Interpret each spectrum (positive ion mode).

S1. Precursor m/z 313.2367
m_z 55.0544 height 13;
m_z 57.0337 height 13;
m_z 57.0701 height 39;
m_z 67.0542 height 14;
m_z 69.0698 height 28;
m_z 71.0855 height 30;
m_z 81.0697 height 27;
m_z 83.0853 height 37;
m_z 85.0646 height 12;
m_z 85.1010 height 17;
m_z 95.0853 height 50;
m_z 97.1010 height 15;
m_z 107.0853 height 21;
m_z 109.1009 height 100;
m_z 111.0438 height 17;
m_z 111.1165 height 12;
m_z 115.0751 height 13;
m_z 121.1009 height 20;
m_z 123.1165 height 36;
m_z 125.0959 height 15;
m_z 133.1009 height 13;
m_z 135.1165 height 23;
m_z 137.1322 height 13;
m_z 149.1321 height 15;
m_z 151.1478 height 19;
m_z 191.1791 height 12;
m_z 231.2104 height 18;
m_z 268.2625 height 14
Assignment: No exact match. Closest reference: MG 16:1 ([M+H-H2O]+ 311.2581), shifted by +1.9793 (+O -CH2). Ion formula C18H33O4+. The formula is firmer than the structure. Eluted at 9.8 min.
Annotated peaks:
- m/z 55.0544 C4H7+
- m/z 57.0337 C3H5O+
- m/z 57.0701 C4H9+
- m/z 67.0542 C5H7+
- m/z 69.0698 C5H9+
- m/z 71.0855 C5H11+
- m/z 81.0697 C6H9+
- m/z 83.0853 C6H11+
- m/z 85.0646 C5H9O+
- m/z 85.1010 C6H13+
- m/z 95.0853 C7H11+
- m/z 97.1010 C7H13+
- m/z 107.0853 C8H11+
- m/z 109.1009 C8H13+
- m/z 111.1165 C8H15+
- m/z 115.0751 C6H11O2+
- m/z 121.1009 C9H13+
- m/z 123.1165 C9H15+
- m/z 125.0959 C8H13O+
- m/z 135.1165 C10H15+
- m/z 137.1322 C10H17+
- m/z 149.1321 C11H17+
- m/z 151.1478 C11H19+

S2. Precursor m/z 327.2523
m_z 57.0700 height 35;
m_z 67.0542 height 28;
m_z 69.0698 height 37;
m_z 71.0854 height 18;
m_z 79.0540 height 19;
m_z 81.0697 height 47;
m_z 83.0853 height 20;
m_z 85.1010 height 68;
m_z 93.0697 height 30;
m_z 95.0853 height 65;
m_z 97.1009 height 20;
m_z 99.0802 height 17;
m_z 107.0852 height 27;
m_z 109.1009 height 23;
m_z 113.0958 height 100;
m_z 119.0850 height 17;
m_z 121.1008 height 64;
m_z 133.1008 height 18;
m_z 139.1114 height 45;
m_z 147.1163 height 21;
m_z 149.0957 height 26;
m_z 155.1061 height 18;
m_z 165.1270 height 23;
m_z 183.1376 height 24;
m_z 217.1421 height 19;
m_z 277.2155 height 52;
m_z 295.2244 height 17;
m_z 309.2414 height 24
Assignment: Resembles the [M+H]+ spectrum of FA 18:2;O (m/z 297.2424); the precursor differs by +CH2O. Formula C19H34O4, [M+H]+. The scaffold is a hypothesis. Eluted at 10.3 min.
Annotated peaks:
- m/z 57.0700 C4H9+
- m/z 67.0542 C5H7+
- m/z 69.0698 C5H9+
- m/z 71.0854 C5H11+
- m/z 79.0540 C6H7+
- m/z 81.0697 C6H9+
- m/z 83.0853 C6H11+
- m/z 85.1010 C6H13+
- m/z 93.0697 C7H9+
- m/z 95.0853 C7H11+
- m/z 97.1009 C7H13+
- m/z 99.0802 C6H11O+
- m/z 107.0852 C8H11+
- m/z 109.1009 C8H13+
- m/z 113.0958 C7H13O+
- m/z 119.0850 C9H11+
- m/z 121.1008 C9H13+
- m/z 133.1008 C10H13+
- m/z 139.1114 C9H15O+
- m/z 147.1163 C11H15+
- m/z 149.0957 C10H13O+
- m/z 155.1061 C9H15O2+
- m/z 165.1270 C11H17O+
- m/z 183.1376 C11H19O2+
- m/z 309.2414 C19H33O3+ (loss of H2O)

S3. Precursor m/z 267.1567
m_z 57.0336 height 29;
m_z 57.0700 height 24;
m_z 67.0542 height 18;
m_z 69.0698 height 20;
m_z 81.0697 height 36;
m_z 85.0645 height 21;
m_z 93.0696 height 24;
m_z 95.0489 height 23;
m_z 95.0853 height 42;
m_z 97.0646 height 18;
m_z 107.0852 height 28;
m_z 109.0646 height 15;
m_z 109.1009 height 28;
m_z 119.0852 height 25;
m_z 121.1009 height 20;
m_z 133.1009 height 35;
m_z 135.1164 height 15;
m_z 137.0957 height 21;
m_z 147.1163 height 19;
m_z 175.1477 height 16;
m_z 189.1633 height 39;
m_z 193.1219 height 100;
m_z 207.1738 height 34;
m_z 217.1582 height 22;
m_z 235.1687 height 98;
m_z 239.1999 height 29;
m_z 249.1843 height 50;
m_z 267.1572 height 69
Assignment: C13H24NaO4+; most likely C13H24O4 as [M+Na]+. No structure assigned. Another ion of the same compound would help confirm this. Confidence 0.91. Eluted at 10.4 min.
Annotated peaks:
- m/z 57.0336 C3H5O+
- m/z 57.0700 C4H9+
- m/z 67.0542 C5H7+
- m/z 69.0698 C5H9+
- m/z 81.0697 C6H9+
- m/z 85.0645 C5H9O+
- m/z 93.0696 C7H9+
- m/z 95.0489 C6H7O+
- m/z 95.0853 C7H11+
- m/z 97.0646 C6H9O+
- m/z 107.0852 C8H11+
- m/z 109.0646 C7H9O+
- m/z 109.1009 C8H13+
- m/z 119.0852 C9H11+
- m/z 121.1009 C9H13+
- m/z 133.1009 C10H13+
- m/z 135.1164 C10H15+
- m/z 137.0957 C9H13O+
- m/z 147.1163 C11H15+
- m/z 175.1477 C13H19+ (loss of H5NaO4)
- m/z 193.1219 C12H17O2+ (loss of CH7NaO2)
- m/z 267.1572 C13H24NaO4+ precursor

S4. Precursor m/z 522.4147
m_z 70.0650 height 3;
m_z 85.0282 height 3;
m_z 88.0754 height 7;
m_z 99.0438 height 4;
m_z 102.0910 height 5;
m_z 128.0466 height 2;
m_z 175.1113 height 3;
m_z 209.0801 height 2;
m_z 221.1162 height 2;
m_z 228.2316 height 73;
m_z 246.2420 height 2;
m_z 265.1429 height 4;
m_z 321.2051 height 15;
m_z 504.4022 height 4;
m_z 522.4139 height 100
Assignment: Ion formula probably C31H56NO5+. Confidence 0.64. Eluted at 10.5 min.
Annotated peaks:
- m/z 85.0282 C4H5O2+
- m/z 88.0754 C4H10NO+
- m/z 99.0438 C5H7O2+
- m/z 102.0910 C5H12NO+
- m/z 228.2316 C14H30NO+
- m/z 265.1429 C15H21O4+
- m/z 321.2051 C19H29O4+
- m/z 504.4022 C31H54NO4+ (loss of H2O)
- m/z 522.4139 C31H56NO5+ precursor

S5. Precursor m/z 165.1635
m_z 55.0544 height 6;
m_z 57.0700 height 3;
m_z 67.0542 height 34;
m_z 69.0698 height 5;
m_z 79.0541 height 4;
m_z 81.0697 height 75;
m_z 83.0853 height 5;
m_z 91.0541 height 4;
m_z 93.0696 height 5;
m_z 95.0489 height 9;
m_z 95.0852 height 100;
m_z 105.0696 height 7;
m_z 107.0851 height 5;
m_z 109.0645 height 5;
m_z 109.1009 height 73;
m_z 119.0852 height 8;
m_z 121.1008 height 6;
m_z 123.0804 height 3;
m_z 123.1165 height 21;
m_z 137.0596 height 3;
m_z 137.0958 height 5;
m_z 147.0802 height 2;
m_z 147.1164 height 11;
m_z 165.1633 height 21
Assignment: The ion is C12H21+. Confidence 1.00. Eluted at 10.5 min.
Annotated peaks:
- m/z 55.0544 C4H7+
- m/z 67.0542 C5H7+ (loss of C7H14)
- m/z 69.0698 C5H9+ (loss of C7H12)
- m/z 79.0541 C6H7+ (loss of C6H14)
- m/z 81.0697 C6H9+ (loss of C6H12)
- m/z 83.0853 C6H11+ (loss of C6H10)
- m/z 93.0696 C7H9+ (loss of C5H12)
- m/z 95.0852 C7H11+ (loss of C5H10)
- m/z 107.0851 C8H11+ (loss of C4H10)
- m/z 109.1009 C8H13+ (loss of C4H8)
- m/z 121.1008 C9H13+ (loss of C3H8)
- m/z 123.1165 C9H15+ (loss of C3H6)
- m/z 165.1633 C12H21+ precursor
Possible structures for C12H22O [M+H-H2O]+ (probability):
- Geosmin, CC1CCCC2(C)CCCCC12O 0.06
- dodeca-3,5-dien-2-ol, CCCCCCC=CC=CC(C)O 0.06
- CCC=CC=CC(O)CCCCC (in silico) 0.03
- something else 0.85

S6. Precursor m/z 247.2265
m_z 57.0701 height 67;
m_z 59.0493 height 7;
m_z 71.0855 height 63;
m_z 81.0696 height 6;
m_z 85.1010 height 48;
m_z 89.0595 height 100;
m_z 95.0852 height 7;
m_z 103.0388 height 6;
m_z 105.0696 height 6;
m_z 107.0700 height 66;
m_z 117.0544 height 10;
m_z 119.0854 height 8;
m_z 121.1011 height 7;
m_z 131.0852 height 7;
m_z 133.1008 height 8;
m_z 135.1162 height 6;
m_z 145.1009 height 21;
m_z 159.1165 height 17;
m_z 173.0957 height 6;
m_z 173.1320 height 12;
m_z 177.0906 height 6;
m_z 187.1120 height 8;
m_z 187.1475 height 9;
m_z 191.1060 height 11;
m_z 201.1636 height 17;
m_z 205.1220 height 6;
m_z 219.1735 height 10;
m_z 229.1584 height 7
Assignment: C14H31O3+; most likely C14H30O3 as [M+H]+. No structure assigned. Confidence 0.97. Eluted at 10.7 min.
Annotated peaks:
- m/z 57.0701 C4H9+
- m/z 59.0493 C3H7O+
- m/z 71.0855 C5H11+
- m/z 81.0696 C6H9+
- m/z 85.1010 C6H13+
- m/z 95.0852 C7H11+
- m/z 107.0700 C4H11O3+
- m/z 121.1011 C9H13+
- m/z 135.1162 C10H15+
Possible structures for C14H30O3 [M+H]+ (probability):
- 2-(2-decoxyethoxy)ethanol, CCCCCCCCCCOCCOCCO 0.41
- something else 0.59

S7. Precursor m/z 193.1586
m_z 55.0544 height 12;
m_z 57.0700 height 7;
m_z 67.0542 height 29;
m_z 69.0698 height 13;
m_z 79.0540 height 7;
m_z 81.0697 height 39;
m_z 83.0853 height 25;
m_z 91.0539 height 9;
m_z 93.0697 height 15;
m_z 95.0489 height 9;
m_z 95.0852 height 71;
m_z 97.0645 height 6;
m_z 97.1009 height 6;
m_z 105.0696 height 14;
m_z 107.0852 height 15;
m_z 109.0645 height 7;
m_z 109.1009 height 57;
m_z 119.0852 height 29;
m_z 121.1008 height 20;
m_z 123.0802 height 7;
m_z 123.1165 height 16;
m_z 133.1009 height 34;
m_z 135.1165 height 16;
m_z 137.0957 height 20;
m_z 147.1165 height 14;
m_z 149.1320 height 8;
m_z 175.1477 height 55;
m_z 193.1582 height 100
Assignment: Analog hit: b-Caryophyllene oxide | C=C1CCC2OC2(C)CCC2C1CC2(C)C | [M+H]+ | delta -28.0313 | -C2H4. Likely C13H20O, observed as [M+H]+. Treat the relationship as a lead only. Eluted at 10.7 min.
Annotated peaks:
- m/z 55.0544 C4H7+
- m/z 57.0700 C4H9+
- m/z 67.0542 C5H7+
- m/z 69.0698 C5H9+
- m/z 79.0540 C6H7+
- m/z 81.0697 C6H9+
- m/z 83.0853 C6H11+
- m/z 91.0539 C7H7+
- m/z 93.0697 C7H9+
- m/z 95.0489 C6H7O+ (loss of C7H14)
- m/z 95.0852 C7H11+ (loss of C6H10O)
- m/z 97.0645 C6H9O+ (loss of C7H12)
- m/z 97.1009 C7H13+ (loss of C6H8O)
- m/z 105.0696 C8H9+ (loss of C5H12O)
- m/z 107.0852 C8H11+ (loss of C5H10O)
- m/z 109.0645 C7H9O+ (loss of C6H12)
- m/z 109.1009 C8H13+ (loss of C5H8O)
- m/z 119.0852 C9H11+ (loss of C4H10O)
- m/z 121.1008 C9H13+ (loss of C4H8O)
- m/z 123.0802 C8H11O+ (loss of C5H10)
- m/z 123.1165 C9H15+ (loss of C4H6O)
- m/z 133.1009 C10H13+ (loss of C3H8O)
- m/z 135.1165 C10H15+ (loss of C3H6O)
- m/z 137.0957 C9H13O+ (loss of C4H8)
- m/z 147.1165 C11H15+ (loss of C2H6O)
- m/z 149.1320 C11H17+ (loss of C2H4O)
- m/z 175.1477 C13H19+ (loss of H2O)
- m/z 193.1582 C13H21O+ precursor

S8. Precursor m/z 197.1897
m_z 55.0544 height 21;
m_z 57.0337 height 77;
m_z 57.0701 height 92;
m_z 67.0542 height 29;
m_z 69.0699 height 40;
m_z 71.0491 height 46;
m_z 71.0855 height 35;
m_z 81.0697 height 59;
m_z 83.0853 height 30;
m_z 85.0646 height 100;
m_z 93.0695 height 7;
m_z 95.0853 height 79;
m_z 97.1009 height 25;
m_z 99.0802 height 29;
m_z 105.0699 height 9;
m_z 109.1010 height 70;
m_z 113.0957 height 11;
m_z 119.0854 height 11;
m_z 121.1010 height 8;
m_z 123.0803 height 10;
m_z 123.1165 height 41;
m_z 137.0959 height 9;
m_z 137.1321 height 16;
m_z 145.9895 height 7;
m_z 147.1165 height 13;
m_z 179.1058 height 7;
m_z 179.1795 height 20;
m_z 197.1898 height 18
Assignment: The ion is C13H25O+. Confidence 0.99. Eluted at 10.9 min.
Annotated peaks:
- m/z 55.0544 C4H7+
- m/z 57.0337 C3H5O+
- m/z 57.0701 C4H9+
- m/z 67.0542 C5H7+
- m/z 69.0699 C5H9+
- m/z 71.0491 C4H7O+
- m/z 71.0855 C5H11+
- m/z 81.0697 C6H9+
- m/z 83.0853 C6H11+
- m/z 85.0646 C5H9O+
- m/z 93.0695 C7H9+
- m/z 95.0853 C7H11+
- m/z 97.1009 C7H13+
- m/z 99.0802 C6H11O+ (loss of C7H14)
- m/z 109.1010 C8H13+ (loss of C5H12O)
- m/z 113.0957 C7H13O+ (loss of C6H12)
- m/z 123.1165 C9H15+ (loss of C4H10O)
- m/z 137.1321 C10H17+ (loss of C3H8O)
- m/z 179.1795 C13H23+ (loss of H2O)
- m/z 197.1898 C13H25O+ precursor

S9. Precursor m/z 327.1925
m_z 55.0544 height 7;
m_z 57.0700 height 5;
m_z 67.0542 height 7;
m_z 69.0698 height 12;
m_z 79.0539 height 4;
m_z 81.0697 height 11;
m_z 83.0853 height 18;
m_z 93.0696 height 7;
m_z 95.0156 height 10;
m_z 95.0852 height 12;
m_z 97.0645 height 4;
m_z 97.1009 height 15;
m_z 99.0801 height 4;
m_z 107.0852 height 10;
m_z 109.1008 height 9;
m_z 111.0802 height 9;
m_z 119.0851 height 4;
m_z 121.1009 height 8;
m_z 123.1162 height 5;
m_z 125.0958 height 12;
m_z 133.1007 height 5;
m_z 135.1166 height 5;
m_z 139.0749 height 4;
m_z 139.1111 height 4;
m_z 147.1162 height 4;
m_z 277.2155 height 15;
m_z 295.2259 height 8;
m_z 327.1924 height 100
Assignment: The ion is C19H28NaO3+. Another ion of the same compound would help confirm this. Confidence 0.92. Eluted at 10.9 min.
Annotated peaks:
- m/z 55.0544 C4H7+
- m/z 57.0700 C4H9+
- m/z 67.0542 C5H7+
- m/z 69.0698 C5H9+
- m/z 79.0539 C6H7+
- m/z 81.0697 C6H9+
- m/z 83.0853 C6H11+
- m/z 93.0696 C7H9+
- m/z 95.0852 C7H11+
- m/z 97.0645 C6H9O+
- m/z 97.1009 C7H13+
- m/z 99.0801 C6H11O+
- m/z 107.0852 C8H11+
- m/z 109.1008 C8H13+
- m/z 111.0802 C7H11O+
- m/z 119.0851 C9H11+
- m/z 121.1009 C9H13+
- m/z 123.1162 C9H15+
- m/z 125.0958 C8H13O+
- m/z 133.1007 C10H13+
- m/z 135.1166 C10H15+
- m/z 139.0749 C8H11O2+
- m/z 139.1111 C9H15O+
- m/z 147.1162 C11H15+
- m/z 327.1924 C19H28NaO3+ precursor

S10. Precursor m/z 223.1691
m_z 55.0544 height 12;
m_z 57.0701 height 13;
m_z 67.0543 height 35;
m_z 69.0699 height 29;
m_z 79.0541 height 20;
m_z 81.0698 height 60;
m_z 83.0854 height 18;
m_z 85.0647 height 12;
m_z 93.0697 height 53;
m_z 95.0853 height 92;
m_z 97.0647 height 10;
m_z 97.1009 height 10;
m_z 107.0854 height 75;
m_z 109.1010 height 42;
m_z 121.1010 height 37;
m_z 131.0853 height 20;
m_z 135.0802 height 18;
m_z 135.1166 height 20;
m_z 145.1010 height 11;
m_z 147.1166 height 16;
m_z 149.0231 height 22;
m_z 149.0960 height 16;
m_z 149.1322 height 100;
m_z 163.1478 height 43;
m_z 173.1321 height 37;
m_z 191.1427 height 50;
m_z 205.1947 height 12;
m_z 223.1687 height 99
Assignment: Level 3: related to the [M+H-H2O]+ ion of Walleminone, C=C1CC(O)C(O)C(C)C(=O)CC2C1CC2(C)C, with -C (-12.0000 Da). That gives C14H23O2+. The formula is firmer than the structure. Eluted at 11.0 min.
Annotated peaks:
- m/z 55.0544 C4H7+
- m/z 57.0701 C4H9+
- m/z 67.0543 C5H7+
- m/z 69.0699 C5H9+
- m/z 79.0541 C6H7+
- m/z 81.0698 C6H9+
- m/z 83.0854 C6H11+
- m/z 93.0697 C7H9+
- m/z 95.0853 C7H11+
- m/z 97.0647 C6H9O+
- m/z 97.1009 C7H13+
- m/z 107.0854 C8H11+
- m/z 109.1010 C8H13+
- m/z 121.1010 C9H13+
- m/z 135.0802 C9H11O+ (loss of C5H12O)
- m/z 135.1166 C10H15+ (loss of C4H8O2)
- m/z 145.1010 C11H13+ (loss of C3H10O2)
- m/z 147.1166 C11H15+ (loss of C3H8O2)
- m/z 149.0960 C10H13O+ (loss of C4H10O)
- m/z 149.1322 C11H17+ (loss of C3H6O2)
- m/z 163.1478 C12H19+ (loss of C2H4O2)
- m/z 173.1321 C13H17+ (loss of CH6O2)
- m/z 191.1427 C13H19O+ (loss of CH4O)
- m/z 223.1687 C14H23O2+ precursor

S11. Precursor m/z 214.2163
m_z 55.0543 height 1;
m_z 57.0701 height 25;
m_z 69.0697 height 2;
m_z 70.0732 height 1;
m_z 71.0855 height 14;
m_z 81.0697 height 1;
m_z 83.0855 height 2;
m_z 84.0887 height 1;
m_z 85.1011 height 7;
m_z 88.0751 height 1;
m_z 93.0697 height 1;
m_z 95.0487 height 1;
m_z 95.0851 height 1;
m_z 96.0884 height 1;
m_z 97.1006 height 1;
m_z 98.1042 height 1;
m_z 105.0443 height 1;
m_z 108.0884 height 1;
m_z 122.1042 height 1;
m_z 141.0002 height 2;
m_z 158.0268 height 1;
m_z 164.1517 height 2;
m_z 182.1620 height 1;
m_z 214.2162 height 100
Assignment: The ion is C13H28NO+. Confidence 1.00. Eluted at 11.1 min.
Annotated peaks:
- m/z 57.0701 C4H9+
- m/z 69.0697 C5H9+
- m/z 71.0855 C5H11+
- m/z 81.0697 C6H9+
- m/z 83.0855 C6H11+
- m/z 85.1011 C6H13+
- m/z 95.0851 C7H11+
- m/z 214.2162 C13H28NO+ precursor

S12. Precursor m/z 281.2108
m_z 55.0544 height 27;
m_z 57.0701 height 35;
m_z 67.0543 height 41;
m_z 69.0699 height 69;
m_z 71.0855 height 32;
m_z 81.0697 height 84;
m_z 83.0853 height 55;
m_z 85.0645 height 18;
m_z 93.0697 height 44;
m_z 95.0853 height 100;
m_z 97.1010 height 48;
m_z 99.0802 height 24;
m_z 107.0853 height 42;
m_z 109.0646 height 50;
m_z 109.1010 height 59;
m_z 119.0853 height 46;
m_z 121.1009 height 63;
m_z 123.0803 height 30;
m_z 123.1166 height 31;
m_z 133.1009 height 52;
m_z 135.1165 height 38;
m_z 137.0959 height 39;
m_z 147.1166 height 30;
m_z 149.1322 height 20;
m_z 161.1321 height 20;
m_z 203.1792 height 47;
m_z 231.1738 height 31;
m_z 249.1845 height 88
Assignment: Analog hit: FA 18:2;O | [M+H]+ | delta -16.0313 | -CH4. Ion C17H29O3+, neutral C17H28O3. Treat the relationship as a lead only. Eluted at 11.1 min.
Annotated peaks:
- m/z 55.0544 C4H7+
- m/z 57.0701 C4H9+
- m/z 67.0543 C5H7+
- m/z 69.0699 C5H9+
- m/z 71.0855 C5H11+
- m/z 81.0697 C6H9+
- m/z 83.0853 C6H11+
- m/z 85.0645 C5H9O+
- m/z 93.0697 C7H9+
- m/z 95.0853 C7H11+
- m/z 97.1010 C7H13+
- m/z 99.0802 C6H11O+
- m/z 107.0853 C8H11+
- m/z 109.0646 C7H9O+
- m/z 109.1010 C8H13+
- m/z 119.0853 C9H11+
- m/z 121.1009 C9H13+
- m/z 123.0803 C8H11O+
- m/z 123.1166 C9H15+
- m/z 133.1009 C10H13+
- m/z 135.1165 C10H15+
- m/z 137.0959 C9H13O+
- m/z 147.1166 C11H15+
- m/z 149.1322 C11H17+
- m/z 161.1321 C12H17+

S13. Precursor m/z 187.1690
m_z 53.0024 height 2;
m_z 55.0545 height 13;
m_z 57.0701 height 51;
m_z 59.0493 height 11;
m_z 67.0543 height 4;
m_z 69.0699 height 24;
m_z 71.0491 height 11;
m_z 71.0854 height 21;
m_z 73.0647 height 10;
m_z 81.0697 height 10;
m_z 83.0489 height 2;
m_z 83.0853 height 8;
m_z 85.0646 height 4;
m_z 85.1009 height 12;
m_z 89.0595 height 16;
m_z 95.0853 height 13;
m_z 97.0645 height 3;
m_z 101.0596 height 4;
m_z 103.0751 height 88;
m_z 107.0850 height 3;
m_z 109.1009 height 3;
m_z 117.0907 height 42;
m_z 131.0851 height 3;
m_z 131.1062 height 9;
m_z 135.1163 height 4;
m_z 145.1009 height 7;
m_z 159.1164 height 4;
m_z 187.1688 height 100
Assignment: C11H23O2+; most likely C11H22O2 as [M+H]+. No structure assigned. Confidence 0.98. Eluted at 11.3 min.
Annotated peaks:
- m/z 55.0545 C4H7+
- m/z 57.0701 C4H9+
- m/z 59.0493 C3H7O+
- m/z 67.0543 C5H7+
- m/z 69.0699 C5H9+
- m/z 71.0491 C4H7O+
- m/z 71.0854 C5H11+
- m/z 73.0647 C4H9O+
- m/z 81.0697 C6H9+
- m/z 83.0853 C6H11+
- m/z 85.0646 C5H9O+
- m/z 85.1009 C6H13+
- m/z 95.0853 C7H11+ (loss of C4H12O2)
- m/z 103.0751 C5H11O2+ (loss of C6H12)
- m/z 117.0907 C6H13O2+ (loss of C5H10)
- m/z 131.1062 C7H15O2+ (loss of C4H8)
- m/z 135.1163 C10H15+ (loss of CH8O2)
- m/z 187.1688 C11H23O2+ precursor
Possible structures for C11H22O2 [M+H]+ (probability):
- Methyl decanoate, CCCCCCCCCC(=O)OC 0.16
- Undecanoic acid, CCCCCCCCCCC(=O)O 0.10
- something else 0.74

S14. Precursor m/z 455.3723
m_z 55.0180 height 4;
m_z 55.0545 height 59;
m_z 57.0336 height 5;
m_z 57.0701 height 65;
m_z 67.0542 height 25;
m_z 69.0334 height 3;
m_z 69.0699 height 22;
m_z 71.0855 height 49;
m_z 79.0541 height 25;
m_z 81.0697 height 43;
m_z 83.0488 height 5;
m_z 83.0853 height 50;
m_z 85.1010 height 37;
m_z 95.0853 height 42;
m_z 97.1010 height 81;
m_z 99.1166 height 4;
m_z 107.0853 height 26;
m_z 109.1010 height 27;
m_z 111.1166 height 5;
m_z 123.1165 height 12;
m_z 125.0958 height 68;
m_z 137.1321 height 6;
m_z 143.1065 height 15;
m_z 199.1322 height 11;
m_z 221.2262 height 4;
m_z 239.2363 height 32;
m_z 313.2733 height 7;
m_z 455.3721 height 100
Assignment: Ion formula probably C27H51O5+. Confidence 0.88. Eluted at 11.4 min.
Annotated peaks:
- m/z 55.0180 C3H3O+
- m/z 55.0545 C4H7+
- m/z 57.0336 C3H5O+
- m/z 57.0701 C4H9+
- m/z 67.0542 C5H7+
- m/z 69.0334 C4H5O+
- m/z 69.0699 C5H9+
- m/z 71.0855 C5H11+
- m/z 79.0541 C6H7+
- m/z 81.0697 C6H9+
- m/z 83.0488 C5H7O+
- m/z 83.0853 C6H11+
- m/z 85.1010 C6H13+
- m/z 95.0853 C7H11+
- m/z 97.1010 C7H13+
- m/z 99.1166 C7H15+
- m/z 107.0853 C8H11+
- m/z 109.1010 C8H13+
- m/z 111.1166 C8H15+
- m/z 123.1165 C9H15+
- m/z 125.0958 C8H13O+
- m/z 137.1321 C10H17+
- m/z 143.1065 C8H15O2+
- m/z 199.1322 C11H19O3+
- m/z 221.2262 C16H29+
- m/z 239.2363 C16H31O+
- m/z 313.2733 C19H37O3+
- m/z 455.3721 C27H51O5+ precursor

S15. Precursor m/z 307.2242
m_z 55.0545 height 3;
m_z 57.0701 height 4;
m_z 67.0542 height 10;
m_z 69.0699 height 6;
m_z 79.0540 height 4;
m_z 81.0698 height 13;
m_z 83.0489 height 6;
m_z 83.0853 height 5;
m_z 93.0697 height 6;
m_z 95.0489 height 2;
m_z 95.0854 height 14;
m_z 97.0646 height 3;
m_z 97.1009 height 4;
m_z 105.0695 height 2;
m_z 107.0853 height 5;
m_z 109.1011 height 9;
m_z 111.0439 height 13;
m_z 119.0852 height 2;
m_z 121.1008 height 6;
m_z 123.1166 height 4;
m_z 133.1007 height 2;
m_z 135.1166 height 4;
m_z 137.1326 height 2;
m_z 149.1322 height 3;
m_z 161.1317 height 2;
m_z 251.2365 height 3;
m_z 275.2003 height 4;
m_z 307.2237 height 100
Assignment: The ion is C17H32NaO3+. Another ion of the same compound would help confirm this. Confidence 0.98. Eluted at 11.6 min.
Annotated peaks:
- m/z 55.0545 C4H7+
- m/z 57.0701 C4H9+
- m/z 67.0542 C5H7+
- m/z 69.0699 C5H9+
- m/z 79.0540 C6H7+
- m/z 81.0698 C6H9+
- m/z 83.0489 C5H7O+
- m/z 83.0853 C6H11+
- m/z 93.0697 C7H9+
- m/z 95.0489 C6H7O+
- m/z 95.0854 C7H11+
- m/z 97.0646 C6H9O+
- m/z 97.1009 C7H13+
- m/z 105.0695 C8H9+
- m/z 107.0853 C8H11+
- m/z 109.1011 C8H13+
- m/z 111.0439 C6H7O2+
- m/z 119.0852 C9H11+
- m/z 121.1008 C9H13+
- m/z 123.1166 C9H15+
- m/z 133.1007 C10H13+
- m/z 135.1166 C10H15+
- m/z 137.1326 C10H17+
- m/z 149.1322 C11H17+
- m/z 161.1317 C12H17+
- m/z 307.2237 C17H32NaO3+ precursor

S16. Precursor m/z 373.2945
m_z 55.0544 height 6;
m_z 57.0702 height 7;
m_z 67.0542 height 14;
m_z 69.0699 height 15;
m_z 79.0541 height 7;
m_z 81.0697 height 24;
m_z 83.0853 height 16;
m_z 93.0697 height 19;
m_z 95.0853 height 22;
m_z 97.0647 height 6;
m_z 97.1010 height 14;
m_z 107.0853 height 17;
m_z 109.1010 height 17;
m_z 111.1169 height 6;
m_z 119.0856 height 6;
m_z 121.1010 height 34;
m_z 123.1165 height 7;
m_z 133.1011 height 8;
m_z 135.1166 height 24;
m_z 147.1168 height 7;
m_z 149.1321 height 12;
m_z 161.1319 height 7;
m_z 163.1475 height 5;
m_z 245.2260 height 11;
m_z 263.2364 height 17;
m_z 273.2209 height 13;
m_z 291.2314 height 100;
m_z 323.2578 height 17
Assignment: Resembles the [M+CH3OH+H]+ spectrum of Nephromopsic acid (CCCCCCCCCCCCCC1OC(=O)C(C)C1C(=O)O, m/z 359.2792); the precursor differs by +CH2. Likely C20H36O4, observed as [M+CH3OH+H]+. The link is tentative. Eluted at 11.7 min.
Annotated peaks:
- m/z 55.0544 C4H7+
- m/z 57.0702 C4H9+
- m/z 67.0542 C5H7+
- m/z 69.0699 C5H9+
- m/z 79.0541 C6H7+
- m/z 81.0697 C6H9+
- m/z 83.0853 C6H11+
- m/z 93.0697 C7H9+
- m/z 95.0853 C7H11+
- m/z 97.1010 C7H13+
- m/z 107.0853 C8H11+
- m/z 109.1010 C8H13+
- m/z 111.1169 C8H15+
- m/z 119.0856 C9H11+
- m/z 121.1010 C9H13+
- m/z 123.1165 C9H15+
- m/z 133.1011 C10H13+
- m/z 135.1166 C10H15+
- m/z 147.1168 C11H15+
- m/z 149.1321 C11H17+
- m/z 161.1319 C12H17+
- m/z 163.1475 C12H19+
- m/z 245.2260 C18H29+
- m/z 263.2364 C18H31O+
- m/z 273.2209 C19H29O+
- m/z 291.2314 C19H31O2+ (loss of C2H10O3)
- m/z 323.2578 C20H35O3+ (loss of CH6O2)

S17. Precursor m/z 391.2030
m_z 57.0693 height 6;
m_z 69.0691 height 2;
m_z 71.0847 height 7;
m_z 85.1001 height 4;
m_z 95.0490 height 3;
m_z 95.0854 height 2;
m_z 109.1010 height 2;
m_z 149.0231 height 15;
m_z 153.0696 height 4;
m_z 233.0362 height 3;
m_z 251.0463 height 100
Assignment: C22H31O4P, [M+H]+: Isodecyl diphenyl phosphate or an isomer (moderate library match). CC(C)CCCCCCCOP(=O)(Oc1ccccc1)Oc1ccccc1. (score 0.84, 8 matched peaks). Eluted at 11.9 min.
Annotated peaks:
- m/z 57.0693 C4H9+
- m/z 71.0847 C5H11+
- m/z 85.1001 C6H13+
- m/z 95.0490 C6H7O+
- m/z 153.0696 C12H9+
- m/z 233.0362 C12H10O3P+
- m/z 251.0463 C12H12O4P+

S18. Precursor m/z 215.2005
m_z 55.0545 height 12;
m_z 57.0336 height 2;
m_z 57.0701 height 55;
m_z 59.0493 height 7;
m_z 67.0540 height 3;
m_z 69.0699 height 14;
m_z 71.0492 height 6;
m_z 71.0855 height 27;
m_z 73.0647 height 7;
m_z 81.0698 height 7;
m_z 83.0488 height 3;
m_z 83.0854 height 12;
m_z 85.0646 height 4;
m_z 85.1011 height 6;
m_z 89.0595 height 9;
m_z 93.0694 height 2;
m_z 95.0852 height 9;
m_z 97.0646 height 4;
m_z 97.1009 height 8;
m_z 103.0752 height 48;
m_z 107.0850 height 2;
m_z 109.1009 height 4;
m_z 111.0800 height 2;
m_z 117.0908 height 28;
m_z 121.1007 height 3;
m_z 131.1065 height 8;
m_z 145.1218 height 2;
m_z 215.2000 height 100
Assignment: C13H27O2+; most likely C13H26O2 as [M+H]+. No structure assigned. Likely class: Fatty Acyls. Confidence 0.99. Eluted at 11.9 min.
Annotated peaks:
- m/z 55.0545 C4H7+
- m/z 57.0701 C4H9+
- m/z 59.0493 C3H7O+
- m/z 67.0540 C5H7+
- m/z 69.0699 C5H9+
- m/z 71.0492 C4H7O+
- m/z 71.0855 C5H11+
- m/z 73.0647 C4H9O+
- m/z 81.0698 C6H9+
- m/z 83.0488 C5H7O+
- m/z 83.0854 C6H11+
- m/z 85.0646 C5H9O+
- m/z 85.1011 C6H13+
- m/z 95.0852 C7H11+
- m/z 97.0646 C6H9O+
- m/z 97.1009 C7H13+
- m/z 103.0752 C5H11O2+
- m/z 109.1009 C8H13+
- m/z 117.0908 C6H13O2+ (loss of C7H14)
- m/z 131.1065 C7H15O2+ (loss of C6H12)
- m/z 145.1218 C8H17O2+ (loss of C5H10)
- m/z 215.2000 C13H27O2+ precursor
Possible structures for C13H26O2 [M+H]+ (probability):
- Methyl laurate, CCCCCCCCCCCC(=O)OC 0.36
- something else 0.64

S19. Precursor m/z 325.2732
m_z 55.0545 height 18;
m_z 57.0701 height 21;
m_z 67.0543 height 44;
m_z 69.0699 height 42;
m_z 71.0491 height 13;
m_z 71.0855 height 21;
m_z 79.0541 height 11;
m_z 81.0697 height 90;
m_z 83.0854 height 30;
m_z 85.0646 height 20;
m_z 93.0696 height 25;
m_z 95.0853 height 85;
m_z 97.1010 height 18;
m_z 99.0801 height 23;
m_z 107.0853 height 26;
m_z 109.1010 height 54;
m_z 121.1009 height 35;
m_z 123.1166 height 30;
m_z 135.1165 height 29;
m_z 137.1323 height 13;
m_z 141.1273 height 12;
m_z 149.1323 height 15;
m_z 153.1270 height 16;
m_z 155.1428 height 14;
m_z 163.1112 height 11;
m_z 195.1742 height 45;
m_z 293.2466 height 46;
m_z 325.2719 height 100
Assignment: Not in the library, but it fragments like FA 16:1 offset by +70.0419 = +C4H6O. Formula C20H36O3, [M+H]+. The link is tentative. Eluted at 12.1 min.
Annotated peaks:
- m/z 55.0545 C4H7+
- m/z 57.0701 C4H9+
- m/z 67.0543 C5H7+
- m/z 69.0699 C5H9+
- m/z 71.0491 C4H7O+
- m/z 71.0855 C5H11+
- m/z 79.0541 C6H7+
- m/z 81.0697 C6H9+
- m/z 83.0854 C6H11+
- m/z 85.0646 C5H9O+
- m/z 93.0696 C7H9+
- m/z 95.0853 C7H11+
- m/z 97.1010 C7H13+
- m/z 99.0801 C6H11O+
- m/z 107.0853 C8H11+
- m/z 109.1010 C8H13+
- m/z 121.1009 C9H13+
- m/z 123.1166 C9H15+
- m/z 135.1165 C10H15+
- m/z 137.1323 C10H17+
- m/z 141.1273 C9H17O+
- m/z 149.1323 C11H17+
- m/z 153.1270 C10H17O+
- m/z 155.1428 C10H19O+
- m/z 163.1112 C11H15O+
- m/z 195.1742 C13H23O+
- m/z 325.2719 C20H37O3+ precursor

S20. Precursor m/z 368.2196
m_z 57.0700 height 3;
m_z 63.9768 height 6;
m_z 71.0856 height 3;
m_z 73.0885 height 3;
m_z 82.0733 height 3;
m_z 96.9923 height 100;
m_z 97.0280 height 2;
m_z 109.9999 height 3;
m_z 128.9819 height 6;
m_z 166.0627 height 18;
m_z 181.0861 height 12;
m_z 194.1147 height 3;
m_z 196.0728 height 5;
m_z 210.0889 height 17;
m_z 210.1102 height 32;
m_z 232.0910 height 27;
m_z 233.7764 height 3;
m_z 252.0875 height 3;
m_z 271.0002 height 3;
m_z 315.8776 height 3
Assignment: Unassigned. Eluted at 13.8 min.

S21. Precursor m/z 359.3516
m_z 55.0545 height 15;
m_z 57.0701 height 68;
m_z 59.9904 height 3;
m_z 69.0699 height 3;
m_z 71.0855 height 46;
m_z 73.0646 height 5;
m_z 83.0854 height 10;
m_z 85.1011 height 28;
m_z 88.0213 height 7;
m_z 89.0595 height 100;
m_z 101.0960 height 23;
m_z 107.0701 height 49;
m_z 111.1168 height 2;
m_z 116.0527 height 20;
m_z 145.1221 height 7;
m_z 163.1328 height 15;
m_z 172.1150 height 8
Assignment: The ion is C22H47O3+. Confidence 1.00. Eluted at 14.5 min.
Annotated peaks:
- m/z 55.0545 C4H7+
- m/z 57.0701 C4H9+
- m/z 71.0855 C5H11+
- m/z 73.0646 C4H9O+
- m/z 83.0854 C6H11+
- m/z 85.1011 C6H13+
- m/z 101.0960 C6H13O+
- m/z 107.0701 C4H11O3+
- m/z 145.1221 C8H17O2+
- m/z 163.1328 C8H19O3+

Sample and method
Source given for the study: environmental samples
Preparation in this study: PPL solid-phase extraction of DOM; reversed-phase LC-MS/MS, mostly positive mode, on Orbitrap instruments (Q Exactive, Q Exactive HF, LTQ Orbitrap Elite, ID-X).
Method: laboratory 16
Material: algae extract 15% in marine DOM
Extract: PPL solid-phase extraction
Title: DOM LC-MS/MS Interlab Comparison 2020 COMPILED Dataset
